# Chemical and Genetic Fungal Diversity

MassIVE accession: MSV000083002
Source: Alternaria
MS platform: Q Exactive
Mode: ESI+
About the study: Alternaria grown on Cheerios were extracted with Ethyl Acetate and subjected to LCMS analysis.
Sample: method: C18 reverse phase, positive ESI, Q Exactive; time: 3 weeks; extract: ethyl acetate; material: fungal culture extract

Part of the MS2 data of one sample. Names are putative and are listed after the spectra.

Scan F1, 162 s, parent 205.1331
205.1331 / 1000 "C12H17N2O+ precursor"
189.1101 / 74
188.1066 / 931 "C12H14NO+ loss of NH3"
187.0863 / 139
170.0961 / 32
160.0753 / 61 "C10H10NO+ loss of C2H7N"
136.1118 / 196 "C9H14N+ loss of C3H3NO"
Scan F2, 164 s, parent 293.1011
293.1005 / 42 "C15H17O6+ precursor"
287.0206 / 45
275.0909 / 312 "C15H15O5+ loss of H2O"
271.0482 / 30
270.0133 / 35
269.0099 / 125
258.0837 / 90
257.0803 / 1000 "C15H13O4+ loss of 2 H2O"
253.0381 / 33
246.1491 / 37
239.0696 / 59 "C15H11O3+ loss of 3 H2O"
231.1012 / 45 "C14H15O3+ loss of CH2O3"
229.0855 / 221 "C14H13O3+ loss of CH2O2 + H2O"
213.0905 / 57 "C14H13O2+ loss of CH4O4"
211.0753 / 37 "C14H11O2+ loss of CH6O4"
201.0904 / 65 "C13H13O2+ loss of C2H4O4"
182.0629 / 42
111.0677 / 84
110.0599 / 39
Scan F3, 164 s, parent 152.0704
152.0699 / 192 "C8H10NO2+ precursor"
135.0803 / 51
134.0961 / 53
134.0598 / 40
125.0595 / 64 "C7H9O2+ loss of HCN"
111.0801 / 52
111.0629 / 42
111.0438 / 68 "C6H7O2+ loss of C2H3N"
110.0962 / 115
110.0598 / 1000 "C6H8NO+ loss of C2H2O"
107.0853 / 46
107.0489 / 45 "C7H7O+ loss of CH3NO"
105.0697 / 33
94.0650 / 52 "C6H8N+ loss of C2H2O2"
93.0697 / 41 "C7H9+ loss of CHNO2"
91.0541 / 39
85.0282 / 84 "C4H5O2+ loss of C4H5N"
81.0697 / 33
79.0541 / 65 "C6H7+ loss of C2H3NO2"
69.0334 / 78 "C4H5O+ loss of C4H5NO"
Scan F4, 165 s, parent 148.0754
148.0753 / 809 "C9H10NO+ precursor"
131.0682 / 69
130.0648 / 1000 "C9H8N+ loss of H2O"
120.0805 / 75 "C8H10N+ loss of CO"
119.0488 / 50 "C8H7O+ loss of CH3N"
106.0649 / 153 "C7H8N+ loss of C2H2O"
55.0180 / 88 "C3H3O+ loss of C6H7N"
Scan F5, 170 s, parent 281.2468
264.1037 / 641
263.2368 / 535 "C18H31O+ loss of H2O"
258.0911 / 397
245.2261 / 758 "C18H29+ loss of 2 H2O"
245.0806 / 395
240.1018 / 301
237.0077 / 323
222.0942 / 627
221.1277 / 600
217.0721 / 298
204.1013 / 331
196.0786 / 529
180.1013 / 609
175.1478 / 303
174.0544 / 293
161.1321 / 292
147.1164 / 403 "C11H15+ loss of C7H18O2"
136.0755 / 305
135.1165 / 315 "C10H15+ loss of C8H18O2"
133.1010 / 363 "C10H13+ loss of C8H20O2"
123.1167 / 274 "C9H15+ loss of C9H18O2"
121.1010 / 288 "C9H13+ loss of C9H20O2"
119.0853 / 285 "C9H11+ loss of C9H22O2"
114.0912 / 305
111.1166 / 406 "C8H15+ loss of C10H18O2"
109.1010 / 545 "C8H13+ loss of C10H20O2"
107.0854 / 290 "C8H11+ loss of C10H22O2"
97.1010 / 1000 "C7H13+ loss of C11H20O2"
95.0853 / 722 "C7H11+ loss of C11H22O2"
83.0854 / 984 "C6H11+ loss of C12H22O2"
81.0697 / 692 "C6H9+"
71.0855 / 283 "C5H11+"
69.0698 / 993 "C5H9+"
67.0542 / 342 "C5H7+"
57.0701 / 373 "C4H9+"
55.0544 / 296 "C4H7+"
Scan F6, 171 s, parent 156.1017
156.1015 / 257 "C8H14NO2+ precursor"
128.1067 / 38
115.0945 / 43
114.0911 / 1000 "C6H12NO+ loss of C2H2O"
97.0646 / 217 "C6H9O+ loss of C2H5NO"
96.0806 / 164 "C6H10N+ loss of C2H4O2"
86.0962 / 37
86.0598 / 200 "C4H8NO+ loss of C4H6O"
58.0653 / 71 "C3H8N+ loss of C5H6O2"
Scan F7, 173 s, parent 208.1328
208.1329 / 1000 "C12H18NO2+ precursor"
191.1539 / 55
190.1223 / 57 "C12H16NO+ loss of H2O"
180.1382 / 17 "C11H18NO+ loss of CO"
177.1017 / 22
167.0698 / 6
166.0851 / 43 "C9H12NO2+ loss of C3H6"
165.1382 / 91
165.0907 / 143 "C10H13O2+ loss of C2H5N"
162.1276 / 10 "C11H16N+ loss of CH2O2"
162.0909 / 23 "C10H12NO+ loss of C2H6O"
150.0549 / 10 "C8H8NO2+ loss of C4H10"
149.0958 / 9 "C10H13O+ loss of C2H5NO"
149.0789 / 47
148.1115 / 8 "C10H14N+ loss of C2H4O2"
148.0754 / 104 "C9H10NO+ loss of C3H8O"
138.1277 / 8 "C9H16N+ loss of C3H2O2"
138.0912 / 20 "C8H12NO+ loss of C4H6O"
137.1198 / 10
136.1117 / 9 "C9H14N+ loss of C3H4O2"
131.0684 / 11
130.0649 / 25 "C9H8N+ loss of C3H10O2"
125.9858 / 7
123.0802 / 19 "C8H11O+ loss of C4H7NO"
122.0963 / 10 "C8H12N+ loss of C4H6O2"
121.1008 / 13 "C9H13+ loss of C3H5NO2"
120.0805 / 112 "C8H10N+ loss of C4H8O2"
115.0582 / 27
114.0547 / 108 "C5H8NO2+ loss of C7H10"
112.0754 / 13 "C6H10NO+ loss of C6H8O"
110.0598 / 7 "C6H8NO+ loss of C6H10O"
108.0805 / 10 "C7H10N+ loss of C5H8O2"
96.0806 / 7 "C6H10N+ loss of C6H8O2"
95.0854 / 38 "C7H11+ loss of C5H7NO2"
84.9596 / 18
72.0443 / 29 "C3H6NO+ loss of C9H12O"
Scan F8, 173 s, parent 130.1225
130.1224 / 1000 "C7H16NO+ precursor"
91.0541 / 17
88.1119 / 21 "C5H14N+ loss of C2H2O"
71.0854 / 122 "C5H11+ loss of C2H5NO"
60.0445 / 523 "C2H6NO+ loss of C5H10"
Scan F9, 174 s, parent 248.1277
248.1275 / 109 "C14H18NO3+ precursor"
231.1205 / 78
230.1171 / 1000 "C14H16NO2+ loss of H2O"
215.0936 / 215 "C13H13NO2+•"
202.1223 / 53 "C13H16NO+ loss of CH2O2"
121.0646 / 440 "C8H9O+ loss of C6H9NO2"
110.0598 / 197 "C6H8NO+ loss of C8H10O2"
Scan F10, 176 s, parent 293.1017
293.1006 / 48 "C15H17O6+ precursor"
275.0908 / 329 "C15H15O5+ loss of H2O"
258.0836 / 79
257.0803 / 1000 "C15H13O4+ loss of 2 H2O"
239.0696 / 58 "C15H11O3+ loss of 3 H2O"
232.0964 / 94
231.1009 / 40 "C14H15O3+ loss of CH2O3"
229.0856 / 224 "C14H13O3+ loss of CH2O2 + H2O"
213.0906 / 48 "C14H13O2+ loss of CH4O4"
211.0750 / 41 "C14H11O2+ loss of CH6O4"
201.0909 / 65 "C13H13O2+ loss of C2H4O4"
197.0595 / 30 "C13H9O2+ loss of C2H8O4"
180.1018 / 31
136.0755 / 61
110.0598 / 34
69.0335 / 36 "C4H5O+"
Scan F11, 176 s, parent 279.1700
279.1701 / 118 "C15H23N2O3+ precursor"
204.1016 / 32
192.0841 / 37
171.1251 / 70
132.1017 / 35
123.1166 / 56 "C9H15+ loss of C6H8N2O3"
121.0840 / 42
120.0806 / 1000 "C8H10N+ loss of C7H13NO3"
95.0854 / 42 "C7H11+ loss of C8H12N2O3"
86.0963 / 109 "C5H12N+ loss of C10H11NO3"
81.0698 / 60 "C6H9+ loss of C9H14N2O3"
67.0543 / 31
58.0653 / 57 "C3H8N+"
Scan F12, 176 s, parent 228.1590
228.1620 / 161
211.1520 / 86
210.1485 / 1000 "C12H20NO2+ loss of H2O"
210.1144 / 140
209.1357 / 82
196.0967 / 96
186.9559 / 61
182.1170 / 92 "C10H16NO2+ loss of C2H6O"
181.9505 / 97
169.0967 / 592
168.1380 / 194 "C10H18NO+ loss of C2H4O2"
168.1012 / 325 "C9H14NO2+ loss of C3H8O"
168.0745 / 104
167.1064 / 290 "C10H15O2+ loss of C2H7NO"
167.0700 / 50
165.0887 / 69
163.9399 / 112
163.1228 / 74
151.1115 / 57 "C10H15O+ loss of C2H7NO2"
145.0602 / 84
140.1066 / 93 "C8H14NO+ loss of C4H8O2"
133.1011 / 66 "C10H13+ loss of C2H9NO3"
127.0499 / 77
126.0912 / 45 "C7H12NO+ loss of C5H10O2"
125.0960 / 58 "C8H13O+ loss of C4H9NO2"
115.0500 / 264
112.0756 / 65 "C6H10NO+ loss of C6H12O2"
110.0599 / 133 "C6H8NO+ loss of C6H14O2"
109.1010 / 82 "C8H13+ loss of C4H9NO3"
107.0854 / 77 "C8H11+ loss of C4H11NO3"
99.0803 / 49 "C6H11O+ loss of C6H11NO2"
99.0550 / 64
95.0853 / 52 "C7H11+ loss of C5H11NO3"
85.0646 / 45 "C5H9O+ loss of C7H13NO2"
81.0697 / 61 "C6H9+ loss of C6H13NO3"
69.0698 / 47 "C5H9+ loss of C7H13NO3"

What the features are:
F1 (205.1331): The ion is C12H17N2O+. Confidence 0.99.
F2 (293.1011): [M+H]+ of C15H16O6. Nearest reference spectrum Altenuene, COc1cc(O)c2c(c1)C1=CC(O)C(O)CC1(C)OC2=O; the fit is partial, so an isomer is as likely. Compound class: Benzopyrans.
F3 (152.0704): The ion is C8H10NO2+. Confidence 1.00.
F4 (148.0754): The ion is C9H10NO+. May be an in-source fragment.
F5 (281.2468): The ion is C18H33O2+.
F6 (156.1017): The ion is C8H14NO2+. Confidence 0.99.
F7 (208.1328): The ion is C12H18NO2+. Confidence 0.99.
F8 (130.1225): Likely formula C7H15NO ([M+H]+, ion C7H16NO+).
Candidates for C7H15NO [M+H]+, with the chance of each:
- N-pentylacetamide, CCCCCNC(C)=O, p=0.07
- N-(3-Methylbutyl)acetamide, CC(=O)NCCC(C)C, p=0.04
- not listed, p=0.89
F9 (248.1277): Likely formula C14H17NO3 ([M+H]+, ion C14H18NO3+). Confidence 0.92.
F10 (293.1017): C15H16O6, [M+H]+: Altenuene or an isomer (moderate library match). c1c(OC)cc2c(c1O)C(=O)OC1(C)CC(O)C(O)C=C21. Belongs to Organoheterocyclic compounds / Benzopyrans.
F11 (279.1700): Likely formula C15H22N2O3 ([M+H]+, ion C15H23N2O3+). Likely class: Carboxylic acids and derivatives. Confidence 0.98.
F12 (228.1590): The ion is C12H22NO3+.
